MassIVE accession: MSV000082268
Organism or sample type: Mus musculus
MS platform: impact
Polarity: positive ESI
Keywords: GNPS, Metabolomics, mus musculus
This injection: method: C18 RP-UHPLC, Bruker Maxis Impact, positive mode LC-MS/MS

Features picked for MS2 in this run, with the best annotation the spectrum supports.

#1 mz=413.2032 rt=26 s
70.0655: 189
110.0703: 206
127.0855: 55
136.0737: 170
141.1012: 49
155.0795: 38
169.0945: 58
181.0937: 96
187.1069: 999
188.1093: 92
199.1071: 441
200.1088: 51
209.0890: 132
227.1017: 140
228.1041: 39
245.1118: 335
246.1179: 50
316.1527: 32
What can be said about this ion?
C18H29N4O7+; most likely C18H28N4O7 as [M+H]+. No structure assigned.
Chance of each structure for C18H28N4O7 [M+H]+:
16% CC(NC(=O)C1CCCN1C(=O)C(CCC(=O)O)NC(=O)C1CCCN1)C(=O)O (in silico)
3% CC(NC(=O)C1CCCN1C(=O)C1CCCN1C(=O)C(N)CCC(=O)O)C(=O)O (in silico)
81% something else

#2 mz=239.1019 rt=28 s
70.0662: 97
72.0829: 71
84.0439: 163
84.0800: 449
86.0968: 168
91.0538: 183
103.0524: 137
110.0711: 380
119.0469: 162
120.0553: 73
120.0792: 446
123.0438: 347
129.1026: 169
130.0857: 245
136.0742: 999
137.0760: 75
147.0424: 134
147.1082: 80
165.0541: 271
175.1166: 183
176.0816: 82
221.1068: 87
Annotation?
Tentative: Gly-Tyr (C11H14N2O4, [M+H]+), NCC(=O)NC(Cc1ccc(O)cc1)C(=O)O, or a close isomer. Belongs to Carboxylic acids and derivatives.

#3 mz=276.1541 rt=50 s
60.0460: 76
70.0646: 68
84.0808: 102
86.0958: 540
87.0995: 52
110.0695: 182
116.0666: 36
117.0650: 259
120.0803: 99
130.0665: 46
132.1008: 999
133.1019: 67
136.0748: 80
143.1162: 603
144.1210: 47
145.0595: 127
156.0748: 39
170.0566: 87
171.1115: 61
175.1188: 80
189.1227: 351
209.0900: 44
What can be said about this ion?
C11H22N3O5+; most likely C11H21N3O5 as [M+H]+. No structure assigned. Likely class: Carboxylic acids and derivatives.
Chance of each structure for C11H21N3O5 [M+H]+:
45% Ser-Gly-Leu, CC(C)CC(NC(=O)CNC(=O)C(N)CO)C(=O)O
5% Ser-Gly-Ile, CCC(C)C(NC(=O)CNC(=O)C(N)CO)C(=O)O
50% something else

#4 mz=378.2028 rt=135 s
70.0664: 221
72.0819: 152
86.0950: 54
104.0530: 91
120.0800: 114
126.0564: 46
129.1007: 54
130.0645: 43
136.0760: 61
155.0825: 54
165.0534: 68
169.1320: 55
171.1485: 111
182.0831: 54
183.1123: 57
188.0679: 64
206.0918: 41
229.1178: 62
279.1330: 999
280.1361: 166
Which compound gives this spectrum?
C19H28N3O5+; most likely C19H27N3O5 as [M+H]+. No structure assigned.
Chance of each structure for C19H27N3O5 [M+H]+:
47% Val-Pro-Tyr, CC(C)C(N)C(=O)N1CCCC1C(=O)NC(Cc1ccc(O)cc1)C(=O)O
7% Val-Tyr-Pro, CC(C)C(N)C(=O)NC(Cc1ccc(O)cc1)C(=O)N1CCCC1C(=O)O
4% Pro-Val-Tyr, CC(C)C(NC(=O)C1CCCN1)C(=O)NC(Cc1ccc(O)cc1)C(=O)O
3% Pro-Tyr-Val, CC(C)C(NC(=O)C(Cc1ccc(O)cc1)NC(=O)C1CCCN1)C(=O)O
39% something else

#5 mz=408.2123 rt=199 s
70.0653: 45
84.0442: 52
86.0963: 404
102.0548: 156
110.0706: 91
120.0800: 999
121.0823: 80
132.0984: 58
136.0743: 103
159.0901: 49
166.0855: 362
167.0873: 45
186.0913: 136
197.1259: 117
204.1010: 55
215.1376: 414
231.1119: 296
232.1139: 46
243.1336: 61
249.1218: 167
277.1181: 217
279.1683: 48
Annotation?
C20H30N3O6+; most likely C20H29N3O6 as [M+H]+. No structure assigned. Likely class: Polypeptides.
Chance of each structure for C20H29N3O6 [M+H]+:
46% Glu-Phe-Leu, CC(C)CC(NC(=O)C(Cc1ccccc1)NC(=O)C(N)CCC(=O)O)C(=O)O
13% Glu-Phe-Ile, CCC(C)C(NC(=O)C(Cc1ccccc1)NC(=O)C(N)CCC(=O)O)C(=O)O
41% something else
